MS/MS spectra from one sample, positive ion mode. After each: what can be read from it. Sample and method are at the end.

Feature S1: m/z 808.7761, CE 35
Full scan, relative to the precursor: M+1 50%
{"peak_mz": [89.043, 95.085, 97.101, 142.920, 144.009, 211.176, 434.431, 466.504, 492.973, 509.493, 521.460, 523.474, 533.496, 535.509, 537.524, 549.488, 563.540, 640.009], "ab": [4, 5, 5, 8, 7, 8, 9, 9, 9, 56, 12, 10, 12, 84, 58, 21, 100, 10], "assignment": ["", "C7H11+", "C7H13+", "", "", "", "", "", "", "C33H65O3+", "", "", "", "C35H67O3+", "C35H69O3+", "", "C37H71O3+", ""]}
ID: C51H102NO5+; most likely C51H98O5 as [M+NH4]+. No structure assigned. Elutes at 792 s.

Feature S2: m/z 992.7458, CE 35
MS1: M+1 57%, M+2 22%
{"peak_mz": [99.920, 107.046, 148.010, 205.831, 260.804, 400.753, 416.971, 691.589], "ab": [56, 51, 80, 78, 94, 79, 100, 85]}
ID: Not annotated. Elutes at 798 s.

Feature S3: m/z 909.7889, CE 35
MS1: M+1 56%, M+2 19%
{"peak_mz": [95.085, 97.101, 101.086, 101.090, 109.101, 265.252, 603.535, 605.551, 609.565, 625.517, 627.532, 909.787], "ab": [1, 1, 1, 2, 1, 1, 2, 4, 1, 2, 3, 100], "assignment": ["C7H11+", "C7H13+", "", "", "C8H13+", "C18H33O+", "C39H71O4+", "C39H73O4+", "", "C39H70NaO4+", "", "C57H106NaO6+ precursor"]}
ID: C57H106NaO6+; most likely C57H106O6 as [M+Na]+. No structure assigned. Likely class: Glycerolipids. Elutes at 802 s.

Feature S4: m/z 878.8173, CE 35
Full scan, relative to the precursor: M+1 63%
{"peak_mz": [95.085, 97.101, 109.101, 121.101, 123.117, 239.237, 265.253, 577.519, 579.535, 605.551], "ab": [8, 4, 5, 3, 2, 2, 5, 98, 82, 100], "assignment": ["C7H11+", "", "C8H13+", "", "", "", "C18H33O+", "C37H69O4+", "C37H71O4+", "C39H73O4+"]}
ID: triacylglycerol; TG 52:1; C55H104O6; [M+NH4]+. Only the total of carbons and double bonds is known. Elutes at 802 s.

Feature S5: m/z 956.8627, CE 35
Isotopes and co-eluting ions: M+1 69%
{"peak_mz": [107.085, 114.904, 121.101, 133.073, 135.117, 157.829, 165.046, 211.207, 213.011, 266.061, 276.158, 281.298, 361.172, 600.443, 601.519, 603.534, 629.551, 631.565, 638.227, 657.581, 659.598, 939.842], "ab": [8, 4, 10, 5, 7, 6, 5, 5, 7, 6, 7, 7, 7, 7, 58, 29, 43, 26, 8, 100, 70, 10], "assignment": ["C8H11+", "", "C9H13+", "", "C10H15+", "", "", "", "", "", "C16H22NO3+", "", "", "", "C39H69O4+", "C39H71O4+", "C41H73O4+", "C41H75O4+", "", "C43H77O4+", "C43H79O4+", ""]}
ID: Lipid: TG 58:4 (C61H110O6, [M+NH4]+). Elutes at 803 s.

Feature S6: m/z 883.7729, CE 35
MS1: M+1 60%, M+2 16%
{"peak_mz": [95.085, 109.101, 577.519, 579.534, 599.501, 601.516, 605.551, 627.533, 883.772], "ab": [1, 1, 2, 2, 3, 2, 2, 2, 100], "assignment": ["C7H11+", "C8H13+", "C37H69O4+", "", "C37H68NaO4+", "C37H70NaO4+", "C39H73O4+", "C39H72NaO4+", "C55H104NaO6+ precursor"]}
ID: C55H104NaO6+; most likely C55H104O6 as [M+Na]+. No structure assigned. Likely class: Glycerolipids. Elutes at 803 s.

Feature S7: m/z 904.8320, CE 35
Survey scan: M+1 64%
{"peak_mz": [93.070, 95.085, 97.101, 109.101, 121.101, 135.117, 247.242, 265.252, 577.520, 603.535, 605.551, 631.566], "ab": [2, 8, 4, 5, 4, 4, 2, 6, 3, 54, 100, 3], "assignment": ["", "C7H11+", "", "C8H13+", "", "C10H15+", "", "C18H33O+", "", "C39H71O4+", "C39H73O4+", ""]}
ID: Lipid: TG 54:2 (C57H106O6, [M+NH4]+). Elutes at 804 s.

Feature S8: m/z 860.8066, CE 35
{"peak_mz": [95.086, 97.101, 107.085, 109.101, 133.086, 135.117, 164.199, 177.112, 197.101, 199.830, 240.268, 319.180, 341.342, 390.800, 420.740, 575.504, 577.520, 603.535, 670.443, 843.641], "ab": [7, 4, 2, 3, 19, 5, 3, 5, 4, 4, 5, 4, 10, 4, 4, 24, 25, 100, 4, 9], "assignment": ["C7H11+", "", "", "", "", "C10H15+", "", "", "", "", "C16H34N+", "", "C22H45O2+", "", "", "C37H67O4+", "C37H69O4+", "C39H71O4+", "", ""]}
ID: C55H106NO5+; most likely C55H102O5 as [M+NH4]+. No structure assigned. Elutes at 810 s.

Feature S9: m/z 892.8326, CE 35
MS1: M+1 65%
{"peak_mz": [95.085, 97.101, 109.101, 111.116, 121.101, 123.117, 135.116, 137.132, 265.252, 565.519, 577.519, 579.533, 591.535, 593.550, 605.551, 619.566, 621.581], "ab": [11, 6, 6, 3, 3, 4, 3, 2, 5, 3, 27, 3, 95, 100, 96, 22, 4], "assignment": ["C7H11+", "C7H13+", "C8H13+", "", "", "", "", "", "C18H33O+", "", "C37H69O4+", "", "C38H71O4+", "C38H73O4+", "C39H73O4+", "C40H75O4+", "C40H77O4+"]}
ID: [M+NH4]+ of TG 53:1, C56H106O6 (rule-based lipid annotation). Elutes at 812 s.

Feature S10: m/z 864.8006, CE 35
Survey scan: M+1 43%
{"peak_mz": [95.085, 97.101, 109.101, 123.117, 133.086, 144.892, 177.112, 363.230, 426.842, 563.503, 563.546, 564.543, 565.547, 578.528, 579.533, 590.559, 591.535, 621.209, 679.414], "ab": [14, 7, 6, 6, 12, 5, 8, 7, 7, 92, 8, 22, 20, 10, 68, 12, 100, 6, 7], "assignment": ["C7H11+", "C7H13+", "C8H13+", "C9H15+", "", "", "", "", "", "C36H67O4+", "", "", "", "", "C37H71O4+", "", "C38H71O4+", "", ""]}
ID: [M+NH4]+ of TG 51:1, C54H102O6 (rule-based lipid annotation). Elutes at 816 s.

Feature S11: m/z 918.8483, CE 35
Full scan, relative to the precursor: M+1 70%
{"peak_mz": [93.070, 95.085, 97.101, 109.101, 111.116, 121.101, 123.117, 135.117, 149.132, 265.252, 577.518, 589.517, 591.534, 603.535, 605.550, 617.550, 619.566, 631.566, 633.580, 645.582, 647.597], "ab": [3, 9, 4, 7, 3, 5, 2, 5, 3, 4, 6, 3, 9, 36, 35, 39, 100, 8, 5, 7, 3], "assignment": ["", "C7H11+", "", "C8H13+", "", "C9H13+", "", "C10H15+", "", "C18H33O+", "C37H69O4+", "", "C38H71O4+", "C39H71O4+", "C39H73O4+", "C40H73O4+", "C40H75O4+", "C41H75O4+", "C41H77O4+", "C42H77O4+", ""]}
ID: Lipid: TG 55:2 (C58H108O6, [M+NH4]+). Elutes at 817 s.

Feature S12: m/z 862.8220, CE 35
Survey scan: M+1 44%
{"peak_mz": [95.085, 97.101, 111.117, 121.101, 130.065, 133.086, 178.843, 288.945, 323.285, 333.162, 340.300, 341.305, 348.838, 385.759, 460.850, 486.360, 563.540, 577.519, 589.555, 591.571, 603.535, 806.774], "ab": [5, 6, 3, 2, 4, 3, 2, 2, 2, 2, 4, 2, 2, 2, 2, 2, 100, 18, 53, 13, 12, 3], "assignment": ["C7H11+", "C7H13+", "", "", "", "", "", "", "", "", "", "", "", "", "", "", "C37H71O3+", "C37H69O4+", "C39H73O3+", "C39H75O3+", "", ""]}
ID: Best ion formula, uncertain: C55H108NO5+. Elutes at 817 s.

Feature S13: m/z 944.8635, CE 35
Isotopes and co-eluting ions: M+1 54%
{"peak_mz": [95.085, 97.101, 108.026, 121.162, 135.117, 158.044, 198.795, 204.981, 232.051, 233.927, 305.916, 350.193, 447.045, 511.709, 513.544, 531.173, 603.535, 645.582, 647.597], "ab": [13, 13, 13, 13, 19, 17, 19, 24, 22, 20, 20, 20, 20, 23, 22, 23, 30, 100, 44], "assignment": ["C7H11+", "C7H13+", "", "", "C10H15+", "C6H8NO4+", "", "", "", "", "", "", "", "", "", "", "C39H71O4+", "C42H77O4+", "C42H79O4+"]}
ID: triacylglycerol; TG 57:3; C60H110O6; [M+NH4]+. Elutes at 819 s.

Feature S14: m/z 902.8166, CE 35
{"peak_mz": [93.070, 95.085, 95.111, 98.934, 101.955, 109.101, 122.927, 124.101, 133.086, 135.116, 136.967, 209.257, 213.000, 221.139, 280.048, 295.782, 423.924, 444.222, 569.211, 603.535, 605.550], "ab": [4, 6, 3, 4, 3, 7, 6, 4, 14, 4, 5, 6, 6, 7, 7, 6, 7, 6, 7, 100, 8], "assignment": ["C7H9+", "C7H11+", "", "", "", "C8H13+", "", "", "", "C10H15+", "", "", "", "", "", "", "", "", "", "C39H71O4+", "C39H73O4+"]}
ID: Best ion formula, uncertain: C57H108NO6+. Elutes at 822 s.

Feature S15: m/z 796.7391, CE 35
{"peak_mz": [88.002, 89.034, 95.085, 145.105, 152.176, 227.201, 424.162, 495.460, 523.474, 547.290, 551.501, 594.733, 796.734], "ab": [3, 3, 9, 5, 6, 21, 7, 100, 29, 7, 14, 6, 8], "assignment": ["", "", "C7H11+", "", "", "C14H27O2+", "", "", "", "", "C35H67O4+", "", "C49H98NO6+ precursor"]}
ID: triacylglycerol; TG 46:0; C49H94O6; [M+NH4]+. Elutes at 824 s.

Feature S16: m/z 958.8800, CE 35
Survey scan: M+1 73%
{"peak_mz": [97.101, 109.101, 121.101, 135.117, 206.893, 265.253, 386.274, 395.349, 476.571, 515.180, 516.631, 575.504, 603.535, 605.552, 611.057, 631.567, 657.584, 659.598, 661.614, 673.267, 685.614, 687.627], "ab": [3, 3, 4, 4, 3, 4, 3, 3, 3, 3, 3, 13, 41, 4, 3, 37, 9, 100, 9, 3, 10, 4], "assignment": ["", "", "", "C10H15+", "", "C18H33O+", "", "", "", "", "", "C37H67O4+", "C39H71O4+", "", "", "C41H75O4+", "", "C43H79O4+", "C43H81O4+", "", "C45H81O4+", "C45H83O4+"]}
ID: triacylglycerol; TG 58:3; C61H112O6; [M+NH4]+. Elutes at 829 s.

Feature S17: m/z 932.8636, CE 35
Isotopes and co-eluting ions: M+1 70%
{"peak_mz": [95.085, 97.101, 109.101, 121.101, 123.117, 135.117, 265.253, 577.520, 603.535, 605.551, 631.566, 633.582, 659.598, 661.613], "ab": [9, 4, 5, 3, 3, 3, 4, 6, 40, 30, 33, 100, 6, 2], "assignment": ["C7H11+", "C7H13+", "C8H13+", "", "", "", "C18H33O+", "C37H69O4+", "C39H71O4+", "C39H73O4+", "C41H75O4+", "C41H77O4+", "C43H79O4+", ""]}
ID: triacylglycerol; TG 56:2; C59H110O6; [M+NH4]+. Only the total of carbons and double bonds is known. Elutes at 830 s.

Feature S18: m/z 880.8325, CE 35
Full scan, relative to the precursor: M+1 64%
{"peak_mz": [95.085, 97.101, 109.101, 123.117, 552.507, 579.535, 580.538, 607.567, 608.570], "ab": [7, 3, 4, 2, 2, 51, 100, 24, 58], "assignment": ["C7H11+", "", "C8H13+", "", "", "C37H71O4+", "", "C39H75O4+", ""]}
ID: triacylglycerol; TG 52:0; C55H106O6; [M+NH4]+. Elutes at 831 s.

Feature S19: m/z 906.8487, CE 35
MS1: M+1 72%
{"peak_mz": [95.085, 97.101, 109.101, 577.519, 605.550, 607.566, 633.581], "ab": [5, 3, 4, 5, 100, 48, 7], "assignment": ["C7H11+", "", "", "C37H69O4+", "C39H73O4+", "C39H75O4+", "C41H77O4+"]}
ID: Level 3: TG 54:1 | C57H108O6 | [M+NH4]+. Elutes at 833 s.

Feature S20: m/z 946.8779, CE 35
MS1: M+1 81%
{"peak_mz": [97.101, 107.086, 121.101, 131.009, 133.085, 141.873, 224.187, 362.157, 363.140, 401.843, 438.297, 464.804, 484.857, 575.505, 577.516, 603.534, 633.583, 634.982, 645.583, 647.597, 673.615, 675.630], "ab": [11, 9, 11, 9, 13, 9, 13, 11, 11, 12, 13, 11, 14, 21, 17, 31, 18, 11, 14, 100, 22, 40], "assignment": ["C7H13+", "C8H11+", "C9H13+", "", "", "", "", "", "", "", "C25H42O6+•", "", "", "C37H67O4+", "C37H69O4+", "C39H71O4+", "C41H77O4+", "", "C42H77O4+", "C42H79O4+", "", "C44H83O4+"]}
ID: Level 3: TG 57:2 | C60H112O6 | [M+NH4]+. Elutes at 846 s.

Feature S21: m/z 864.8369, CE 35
{"peak_mz": [97.101, 109.101, 109.105, 111.117, 124.976, 133.086, 286.826, 296.241, 304.837, 358.114, 406.745, 451.199, 461.148, 552.078, 563.540, 565.556, 577.519, 591.572, 593.586, 750.240], "ab": [4, 4, 5, 4, 5, 14, 6, 6, 8, 6, 6, 7, 6, 7, 39, 96, 26, 100, 8, 7], "assignment": ["", "C8H13+", "", "C8H15+", "", "", "", "", "", "", "", "", "", "", "C37H71O3+", "C37H73O3+", "", "C39H75O3+", "C39H77O3+", ""]}
ID: Best ion formula, uncertain: C55H110NO5+. Elutes at 848 s.

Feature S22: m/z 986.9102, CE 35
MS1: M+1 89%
{"peak_mz": [97.101, 98.893, 99.951, 118.952, 144.125, 166.076, 377.761, 451.344, 494.331, 548.922, 575.505, 603.534, 631.567, 659.596, 687.629, 715.662, 731.532, 785.096], "ab": [3, 3, 3, 3, 4, 4, 6, 5, 6, 5, 6, 44, 5, 8, 100, 6, 5, 5], "assignment": ["", "", "", "", "", "", "", "", "", "", "C37H67O4+", "C39H71O4+", "C41H75O4+", "C43H79O4+", "C45H83O4+", "", "", ""]}
ID: triacylglycerol; TG 60:3; C63H116O6; [M+NH4]+. Elutes at 852 s.

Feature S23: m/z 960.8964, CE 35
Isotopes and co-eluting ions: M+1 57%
{"peak_mz": [97.101, 109.101, 121.101, 135.117, 265.252, 575.503, 577.518, 603.535, 605.551, 631.566, 633.581, 659.595, 661.613, 687.629, 689.644], "ab": [5, 4, 4, 3, 3, 4, 6, 46, 4, 3, 3, 3, 100, 7, 6], "assignment": ["C7H13+", "", "", "", "", "C37H67O4+", "C37H69O4+", "C39H71O4+", "", "", "", "", "C43H81O4+", "C45H83O4+", "C45H85O4+"]}
ID: [M+NH4]+ of TG 58:2, C61H114O6 (rule-based lipid annotation). Elutes at 858 s.

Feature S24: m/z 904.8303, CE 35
{"peak_mz": [117.091, 133.086, 176.928, 177.112, 260.969, 341.342, 361.154, 380.867, 381.788, 603.535, 605.549, 767.041, 861.201, 887.664], "ab": [13, 56, 11, 24, 15, 20, 16, 14, 16, 59, 100, 15, 15, 29], "assignment": ["C6H13O2+", "", "", "", "", "C22H45O2+", "", "", "", "C39H71O4+", "C39H73O4+", "", "", ""]}
ID: triacylglycerol; TG 54:2; C57H106O6; [M+NH4]+. Elutes at 879 s.

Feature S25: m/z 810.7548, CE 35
{"peak_mz": [95.085, 123.077, 136.042, 141.985, 144.055, 157.856, 157.993, 186.043, 192.200, 193.103, 227.200, 347.175, 348.133, 366.723, 391.079, 445.078, 511.814, 537.487, 551.502], "ab": [13, 15, 18, 18, 19, 20, 19, 19, 21, 19, 28, 24, 24, 31, 25, 29, 29, 100, 49], "assignment": ["C7H11+", "", "", "", "", "", "", "", "", "", "C14H27O2+", "", "", "", "", "", "", "C34H65O4+", "C35H67O4+"]}
ID: triacylglycerol; TG 47:0; C50H96O6; [M+NH4]+. Elutes at 881 s.

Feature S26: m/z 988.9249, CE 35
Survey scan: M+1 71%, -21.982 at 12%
{"peak_mz": [109.101, 121.101, 135.117, 147.817, 222.023, 234.230, 242.832, 455.063, 526.472, 566.952, 567.271, 567.429, 575.504, 577.516, 603.534, 627.825, 689.644, 691.660, 715.659, 717.677, 781.823], "ab": [4, 3, 3, 2, 3, 3, 3, 3, 3, 3, 3, 4, 3, 4, 42, 4, 100, 4, 5, 3, 3], "assignment": ["C8H13+", "", "", "", "", "", "", "", "", "", "", "", "", "", "C39H71O4+", "", "C45H85O4+", "C45H87O4+", "C47H87O4+", "", ""]}
ID: [M+NH4]+ of TG 60:2, C63H118O6 (rule-based lipid annotation). Sum composition; the individual chains are not resolved. Elutes at 886 s.

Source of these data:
Organism: Homo sapiens
Mass spectrometer: Obitrap ID-X Tribrid
Clinical group: deceased body donor
Method: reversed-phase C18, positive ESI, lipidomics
Material: tibial bone
Decomposition stage: Skeletonised
Time: 834 days post-mortem
Project: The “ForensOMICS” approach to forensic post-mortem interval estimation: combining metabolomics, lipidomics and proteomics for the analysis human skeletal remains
